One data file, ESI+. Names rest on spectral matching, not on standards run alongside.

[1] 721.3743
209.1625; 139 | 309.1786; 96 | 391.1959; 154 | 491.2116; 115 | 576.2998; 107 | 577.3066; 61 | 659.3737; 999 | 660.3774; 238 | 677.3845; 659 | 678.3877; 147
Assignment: Unassigned. Observed at 4.1 min.

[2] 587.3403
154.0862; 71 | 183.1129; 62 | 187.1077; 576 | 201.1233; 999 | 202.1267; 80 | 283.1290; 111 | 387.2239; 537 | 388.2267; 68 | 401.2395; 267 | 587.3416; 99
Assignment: C26H46N6O9, seen as [M+H]+. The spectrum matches desmethylenylnocardamine, O=C1CCC(=O)N(O)CCCCCNC(=O)CCC(=O)N(O)CCCCNC(=O)CCC(=O)N(O)CCCCCN1 (MSI level 2). Class: Macrolactams. Observed at 4.1 min.
Assigned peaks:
- 154.0862 C8H12NO2+
- 183.1129 C9H15N2O2+
- 187.1077 C8H15N2O3+
- 201.1233 C9H17N2O3+
- 283.1290 C13H19N2O5+
- 387.2239 C17H31N4O6+
- 401.2395 C18H33N4O6+
- 587.3416 C26H47N6O9+ (precursor)

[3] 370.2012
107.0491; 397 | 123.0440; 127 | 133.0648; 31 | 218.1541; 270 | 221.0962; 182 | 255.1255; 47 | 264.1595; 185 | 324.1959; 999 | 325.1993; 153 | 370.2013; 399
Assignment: The ion is C22H28NO4+. Class: Carboxylic acids and derivatives. Estimated probability 1.00. Observed at 4.1 min.
Assigned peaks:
- 107.0491 C7H7O+
- 123.0440 C7H7O2+
- 218.1541 C14H20NO+
- 221.0962 C16H13O+
- 264.1595 C15H22NO3+
- 324.1959 C21H26NO2+ loss of CH2O2
- 370.2013 C22H28NO4+ (precursor)

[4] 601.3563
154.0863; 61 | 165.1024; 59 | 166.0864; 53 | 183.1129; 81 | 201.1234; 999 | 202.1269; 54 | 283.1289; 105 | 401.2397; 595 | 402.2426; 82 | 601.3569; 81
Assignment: deferrioxamine E, C27H48N6O9, [M+H]+, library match (level 2). SMILES O=C1CCC(=O)N(O)CCCCCNC(=O)CCC(=O)N(O)CCCCCNC(=O)CCC(=O)N(O)CCCCCN1. (Phenylpropanoids and polyketides / Macrolactams). Observed at 4.1 min.
Assigned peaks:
- 154.0863 C8H12NO2+
- 165.1024 C9H13N2O+
- 166.0864 C9H12NO2+
- 183.1129 C9H15N2O2+
- 201.1234 C9H17N2O3+
- 283.1289 C13H19N2O5+
- 401.2397 C18H33N4O6+
- 601.3569 C27H49N6O9+ (precursor)

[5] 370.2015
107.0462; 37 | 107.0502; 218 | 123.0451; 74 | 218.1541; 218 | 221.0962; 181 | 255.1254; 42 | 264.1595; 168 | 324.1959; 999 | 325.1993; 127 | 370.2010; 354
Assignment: The ion is C22H28NO4+. Estimated probability 1.00. Observed at 4.2 min.
Assigned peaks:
- 218.1541 C14H20NO+
- 221.0962 C16H13O+
- 264.1595 C15H22NO3+
- 324.1959 C21H26NO2+ loss of CH2O2
- 370.2010 C22H28NO4+ (precursor)

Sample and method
Species: Streptomyces sp. CF124
Mass spectrometer: Q Exactive
Sample metadata: medium: R2A; material: culture supernatant; strain: Streptomyces sp. CF124; method: C18 reverse phase, positive mode, Q Exactive; extract: methanol-water (1:1)
Study: Populus trees 153 microbial isolates
Accession: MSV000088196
